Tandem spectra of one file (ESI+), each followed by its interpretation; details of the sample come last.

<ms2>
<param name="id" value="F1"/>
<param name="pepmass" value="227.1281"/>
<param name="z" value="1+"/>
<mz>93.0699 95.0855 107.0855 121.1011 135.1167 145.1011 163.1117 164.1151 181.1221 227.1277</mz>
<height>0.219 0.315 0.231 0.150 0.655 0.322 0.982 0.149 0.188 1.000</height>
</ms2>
C12H19O4+; most likely C12H18O4 as [M+H]+. No structure assigned. Estimated probability 0.92. RT = 3.4 min.
Annotated peaks: 227.1277 C12H19O4+ (precursor); 181.1221 C11H17O2+ loss of CH2O2; 163.1117 C11H15O+ loss of CH2O2 + H2O; 145.1011 C11H13+ loss of CH6O4; 135.1167 C10H15+ loss of C2H4O4; 107.0855 C8H11+; 95.0855 C7H11+; 93.0699 C7H9+

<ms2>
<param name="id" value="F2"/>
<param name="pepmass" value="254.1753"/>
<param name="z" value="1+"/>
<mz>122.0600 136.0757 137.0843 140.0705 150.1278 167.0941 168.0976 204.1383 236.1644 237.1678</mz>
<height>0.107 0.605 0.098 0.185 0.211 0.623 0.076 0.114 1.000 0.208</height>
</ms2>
C14H24NO3+; most likely C14H23NO3 as [M+H]+. No structure assigned. Estimated probability 0.95. RT = 3.4 min.
Annotated peaks: 236.1644 C14H22NO2+ loss of H2O; 204.1383 C13H18NO+ loss of CH6O2; 167.0941 C9H13NO2+•; 150.1278 C10H16N+; 140.0705 C7H10NO2+; 136.0757 C8H10NO+; 122.0600 C7H8NO+

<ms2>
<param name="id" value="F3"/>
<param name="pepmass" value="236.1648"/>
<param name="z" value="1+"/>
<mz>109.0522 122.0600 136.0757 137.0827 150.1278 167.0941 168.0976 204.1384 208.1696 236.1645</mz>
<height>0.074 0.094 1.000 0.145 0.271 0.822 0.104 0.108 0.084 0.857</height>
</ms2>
The ion is C14H22NO2+. Estimated probability 0.99. RT = 3.4 min.
Annotated peaks: 236.1645 C14H22NO2+ (precursor); 208.1696 C13H22NO+ loss of CO; 204.1384 C13H18NO+ loss of CH4O; 167.0941 C9H13NO2+•; 150.1278 C10H16N+ loss of C4H6O2; 137.0827 C8H11NO+•; 136.0757 C8H10NO+; 122.0600 C7H8NO+

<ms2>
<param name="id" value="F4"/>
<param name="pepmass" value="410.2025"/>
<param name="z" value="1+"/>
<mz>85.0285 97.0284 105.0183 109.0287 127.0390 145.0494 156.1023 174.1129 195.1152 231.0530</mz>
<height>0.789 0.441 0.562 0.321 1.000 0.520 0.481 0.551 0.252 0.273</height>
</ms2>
The ion is C17H32NO10+. Estimated probability 0.99. RT = 3.4 min.
Annotated peaks: 174.1129 C8H16NO3+; 156.1023 C8H14NO2+; 145.0494 C6H9O4+; 127.0390 C6H7O3+; 109.0287 C6H5O2+; 105.0183 C3H5O4+; 97.0284 C5H5O2+; 85.0285 C4H5O2+

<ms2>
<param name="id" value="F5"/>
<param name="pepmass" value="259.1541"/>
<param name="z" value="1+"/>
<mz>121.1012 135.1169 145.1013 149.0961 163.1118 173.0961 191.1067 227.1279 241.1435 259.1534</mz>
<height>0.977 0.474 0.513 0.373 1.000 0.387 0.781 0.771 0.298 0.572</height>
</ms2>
The ion is C13H23O5+. Estimated probability 1.00. RT = 3.5 min.
Annotated peaks: 259.1534 C13H23O5+ (precursor); 241.1435 C13H21O4+ loss of H2O; 227.1279 C12H19O4+ loss of CH4O; 191.1067 C12H15O2+ loss of CH8O3; 173.0961 C12H13O+ loss of CH10O4; 163.1118 C11H15O+ loss of C2H8O4; 149.0961 C10H13O+; 145.1013 C11H13+; 135.1169 C10H15+

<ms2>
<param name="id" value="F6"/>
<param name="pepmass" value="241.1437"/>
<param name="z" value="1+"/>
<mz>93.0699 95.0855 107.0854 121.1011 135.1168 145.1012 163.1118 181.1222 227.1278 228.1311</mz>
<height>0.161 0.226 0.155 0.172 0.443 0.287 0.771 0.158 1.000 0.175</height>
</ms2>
C13H21O4+; most likely C13H20O4 as [M+H]+. No structure assigned. Estimated probability 0.98. RT = 3.5 min.
Annotated peaks: 227.1278 C12H19O4+ loss of CH2; 181.1222 C11H17O2+ loss of C2H4O2; 163.1118 C11H15O+ loss of C2H6O3; 145.1012 C11H13+ loss of C2H8O4; 135.1168 C10H15+; 107.0854 C8H11+; 95.0855 C7H11+; 93.0699 C7H9+

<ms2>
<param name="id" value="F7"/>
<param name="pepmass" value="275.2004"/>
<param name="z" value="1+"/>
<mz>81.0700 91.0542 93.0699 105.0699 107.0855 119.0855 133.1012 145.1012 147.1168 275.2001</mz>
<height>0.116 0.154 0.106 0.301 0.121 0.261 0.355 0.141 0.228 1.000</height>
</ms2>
The ion is C18H27O2+. Likely class: Fatty Acyls. Estimated probability 1.00. RT = 3.6 min.
Annotated peaks: 275.2001 C18H27O2+ (precursor); 147.1168 C11H15+; 145.1012 C11H13+; 119.0855 C9H11+; 107.0855 C8H11+; 105.0699 C8H9+; 93.0699 C7H9+; 91.0542 C7H7+; 81.0700 C6H9+

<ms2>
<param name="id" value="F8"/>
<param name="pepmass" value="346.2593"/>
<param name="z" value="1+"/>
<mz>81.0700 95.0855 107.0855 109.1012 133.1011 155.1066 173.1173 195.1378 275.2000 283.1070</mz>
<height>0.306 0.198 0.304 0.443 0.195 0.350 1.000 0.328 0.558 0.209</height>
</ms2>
C18H36NO5+; most likely C18H32O5 as [M+NH4]+. No structure assigned. Likely class: Fatty Acyls. Estimated probability 0.98. RT = 3.6 min.
Annotated peaks: 275.2000 C18H27O2+ loss of H9NO3; 173.1173 C9H17O3+; 155.1066 C9H15O2+; 109.1012 C8H13+; 107.0855 C8H11+; 95.0855 C7H11+; 81.0700 C6H9+

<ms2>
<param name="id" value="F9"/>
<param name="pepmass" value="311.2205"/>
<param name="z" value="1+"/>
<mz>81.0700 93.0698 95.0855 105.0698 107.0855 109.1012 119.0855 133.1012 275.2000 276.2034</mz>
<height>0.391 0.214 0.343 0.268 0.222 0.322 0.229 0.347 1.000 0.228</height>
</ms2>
The ion is C18H31O4+. Likely class: Fatty Acyls. Estimated probability 1.00. RT = 3.6 min.
Annotated peaks: 275.2000 C18H27O2+ loss of 2 H2O; 119.0855 C9H11+; 109.1012 C8H13+; 107.0855 C8H11+; 105.0698 C8H9+; 95.0855 C7H11+; 93.0698 C7H9+; 81.0700 C6H9+

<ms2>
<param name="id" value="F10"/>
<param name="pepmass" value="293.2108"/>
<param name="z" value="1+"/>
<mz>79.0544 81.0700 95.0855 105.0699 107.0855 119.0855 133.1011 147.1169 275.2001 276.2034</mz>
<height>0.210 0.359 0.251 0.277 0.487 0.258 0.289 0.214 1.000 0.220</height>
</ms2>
The ion is C18H29O3+. Likely class: Fatty Acyls. Estimated probability 1.00. RT = 3.6 min.
Annotated peaks: 275.2001 C18H27O2+ loss of H2O; 147.1169 C11H15+; 119.0855 C9H11+; 107.0855 C8H11+; 105.0699 C8H9+; 95.0855 C7H11+; 81.0700 C6H9+; 79.0544 C6H7+

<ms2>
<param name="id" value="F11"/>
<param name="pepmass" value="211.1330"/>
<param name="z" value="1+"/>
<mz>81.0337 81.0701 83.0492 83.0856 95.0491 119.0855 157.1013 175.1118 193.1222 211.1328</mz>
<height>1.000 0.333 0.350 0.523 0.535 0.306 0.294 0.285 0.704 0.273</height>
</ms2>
The ion is C12H19O3+. Estimated probability 1.00. RT = 3.6 min.
Annotated peaks: 211.1328 C12H19O3+ (precursor); 193.1222 C12H17O2+ loss of H2O; 175.1118 C12H15O+ loss of 2 H2O; 157.1013 C12H13+ loss of 3 H2O; 119.0855 C9H11+ loss of C3H8O3; 95.0491 C6H7O+; 83.0856 C6H11+; 83.0492 C5H7O+; 81.0701 C6H9+; 81.0337 C5H5O+

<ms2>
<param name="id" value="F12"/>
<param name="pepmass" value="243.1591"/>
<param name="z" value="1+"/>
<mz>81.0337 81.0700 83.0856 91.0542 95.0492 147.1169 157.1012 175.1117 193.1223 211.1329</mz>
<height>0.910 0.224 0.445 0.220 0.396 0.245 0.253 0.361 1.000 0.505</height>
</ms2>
C13H23O4+; most likely C13H22O4 as [M+H]+. No structure assigned. Estimated probability 0.96. RT = 3.6 min.
Annotated peaks: 211.1329 C12H19O3+ loss of CH4O; 193.1223 C12H17O2+ loss of CH6O2; 175.1117 C12H15O+ loss of CH8O3; 157.1012 C12H13+ loss of CH10O4; 147.1169 C11H15+ loss of C2H8O4; 95.0492 C6H7O+; 91.0542 C7H7+; 83.0856 C6H11+; 81.0700 C6H9+; 81.0337 C5H5O+

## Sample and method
Source: Zea mays with Bacillus subtilis
Mass spectrometer: Q-Exactive
Preparation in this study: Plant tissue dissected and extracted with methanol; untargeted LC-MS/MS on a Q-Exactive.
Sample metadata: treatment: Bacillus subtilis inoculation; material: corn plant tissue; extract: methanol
Dataset: Corn-Bacillus Interaction V
Repository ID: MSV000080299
